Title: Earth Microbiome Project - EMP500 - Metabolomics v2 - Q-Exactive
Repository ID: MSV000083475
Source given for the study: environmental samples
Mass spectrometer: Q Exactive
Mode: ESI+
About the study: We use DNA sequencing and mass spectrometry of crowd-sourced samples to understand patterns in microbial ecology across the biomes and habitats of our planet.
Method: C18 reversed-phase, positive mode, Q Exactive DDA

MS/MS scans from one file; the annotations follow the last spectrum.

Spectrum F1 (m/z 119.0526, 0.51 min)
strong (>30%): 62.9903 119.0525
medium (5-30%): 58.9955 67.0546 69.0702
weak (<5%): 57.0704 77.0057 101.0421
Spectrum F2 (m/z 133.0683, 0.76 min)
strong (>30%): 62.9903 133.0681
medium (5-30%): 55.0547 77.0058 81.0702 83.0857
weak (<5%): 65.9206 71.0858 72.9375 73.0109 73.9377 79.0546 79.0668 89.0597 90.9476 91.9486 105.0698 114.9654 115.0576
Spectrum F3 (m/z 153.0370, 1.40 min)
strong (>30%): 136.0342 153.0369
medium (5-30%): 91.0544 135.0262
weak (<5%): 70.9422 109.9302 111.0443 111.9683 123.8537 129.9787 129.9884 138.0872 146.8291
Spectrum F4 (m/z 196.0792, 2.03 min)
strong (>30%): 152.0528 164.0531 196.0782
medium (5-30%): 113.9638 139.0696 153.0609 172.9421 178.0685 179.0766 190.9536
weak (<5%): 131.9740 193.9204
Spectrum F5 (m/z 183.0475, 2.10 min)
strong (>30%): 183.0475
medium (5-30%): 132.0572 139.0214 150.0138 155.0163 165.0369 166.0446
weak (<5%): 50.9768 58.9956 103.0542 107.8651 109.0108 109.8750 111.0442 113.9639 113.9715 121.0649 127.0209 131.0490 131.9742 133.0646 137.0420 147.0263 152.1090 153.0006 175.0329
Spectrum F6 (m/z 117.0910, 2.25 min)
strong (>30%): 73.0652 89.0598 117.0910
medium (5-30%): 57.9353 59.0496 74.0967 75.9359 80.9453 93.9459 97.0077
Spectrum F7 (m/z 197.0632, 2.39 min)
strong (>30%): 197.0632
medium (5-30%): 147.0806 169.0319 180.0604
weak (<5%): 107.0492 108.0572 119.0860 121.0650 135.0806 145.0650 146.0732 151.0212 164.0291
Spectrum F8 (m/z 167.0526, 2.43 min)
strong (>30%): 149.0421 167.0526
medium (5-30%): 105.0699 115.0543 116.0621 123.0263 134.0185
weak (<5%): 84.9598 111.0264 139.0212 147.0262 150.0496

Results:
F1 (119.0526): Ion C5H11OS+, likely [M+H]+ of C5H10OS; structure open.
Peak formulas, by exact mass: 119.0525 = C5H11OS+ (precursor); 69.0702 = C5H9+ loss of H2OS; 67.0546 = C5H7+ loss of H4OS; 62.9903 = CH3OS+ loss of C4H8; 58.9955 = C2H3S+ loss of C3H8O; 57.0704 = C4H9+ loss of CH2OS
Structure candidates for C5H10OS [M+H]+, most likely first: 3-methyl-1-sulfinylbutane, CC(C)CC=S=O 41%; 1-sulfinylpentane, CCCCC=[S+][O-] (in silico) 6%; 2-methyl-1-sulfinylbutane, CCC(C)C=S=O 5%; something else 48%
F2 (133.0683): Ion C6H13OS+, likely [M+H]+ of C6H12OS; structure open.
Peak formulas, by exact mass: 133.0681 = C6H13OS+ (precursor); 83.0857 = C6H11+ loss of H2OS; 81.0702 = C6H9+ loss of H4OS; 77.0058 = C2H5OS+ loss of C4H8; 73.0109 = C3H5S+ loss of C3H8O; 71.0858 = C5H11+ loss of CH2OS; 62.9903 = CH3OS+ loss of C5H10; 55.0547 = C4H7+ loss of C2H6OS
Structure candidates for C6H12OS [M+H]+, most likely first: 1-sulfinylhexane, CCCCCC=S=O 37%; 3-methyl-1-sulfinylpentane, CCC(C)CC=S=O 14%; something else 49%
F3 (153.0370): Ion formula C8H9OS+; adduct and structure open.
Peak formulas, by exact mass: 153.0369 = C8H9OS+ (precursor); 136.0342 = C8H8S+•; 135.0262 = C8H7S+ loss of H2O; 91.0544 = C7H7+ loss of CH2OS
F4 (196.0792): Ion C10H14NOS+, likely [M+H]+ of C10H13NOS; structure open.
Peak formulas, by exact mass: 196.0782 = C10H14NOS+ (precursor); 179.0766 = C10H13NS+•; 178.0685 = C10H12NS+ loss of H2O; 164.0531 = C9H10NS+ loss of CH4O; 153.0609 = C8H11NS+•; 152.0528 = C8H10NS+ loss of C2H4O
F5 (183.0475): Ion formula C9H11O2S+; adduct and structure open.
Peak formulas, by exact mass: 183.0475 = C9H11O2S+ (precursor); 166.0446 = C9H10OS+•; 165.0369 = C9H9OS+ loss of H2O; 155.0163 = C7H7O2S+ loss of C2H4; 153.0006 = C7H5O2S+ loss of C2H6; 150.0138 = C8H6OS+•; 147.0263 = C9H7S+ loss of 2 H2O; 139.0214 = C7H7OS+ loss of C2H4O; 137.0420 = C8H9S+ loss of CH2O2; 133.0646 = C9H9O+ loss of H2OS; 132.0572 = C9H8O+•; 131.0490 = C9H7O+ loss of H4OS; 127.0209 = C6H7OS+ loss of C3H4O; 121.0649 = C8H9O+ loss of CH2OS; 111.0442 = C6H7O2+ loss of C3H4S; 103.0542 = C8H7+ loss of CH4O2S
F6 (117.0910): Ion formula C6H13O2+; adduct and structure open. Likely class: Organooxygen compounds. Possibly formed in the source.
Peak formulas, by exact mass: 117.0910 = C6H13O2+ (precursor); 89.0598 = C4H9O2+ loss of C2H4; 73.0652 = C4H9O+ loss of C2H4O; 59.0496 = C3H7O+ loss of C3H6O
F7 (197.0632): Ion formula C10H13O2S+; adduct and structure open.
Peak formulas, by exact mass: 197.0632 = C10H13O2S+ (precursor); 180.0604 = C10H12OS+•; 169.0319 = C8H9O2S+ loss of C2H4; 164.0291 = C9H8OS+•; 151.0212 = C8H7OS+ loss of C2H6O; 147.0806 = C10H11O+ loss of H2OS; 146.0732 = C10H10O+•; 145.0650 = C10H9O+ loss of H4OS; 135.0806 = C9H11O+ loss of CH2OS; 121.0650 = C8H9O+ loss of C2H4OS; 119.0860 = C9H11+ loss of CH2O2S; 107.0492 = C7H7O+ loss of C3H6OS
F8 (167.0526): Ion C9H11OS+, likely [M+H]+ of C9H10OS; structure open.
Peak formulas, by exact mass: 167.0526 = C9H11OS+ (precursor); 149.0421 = C9H9S+ loss of H2O; 134.0185 = C8H6S+•; 123.0263 = C7H7S+ loss of C2H4O; 116.0621 = C9H8+•; 115.0543 = C9H7+ loss of H4OS; 105.0699 = C8H9+ loss of CH2OS
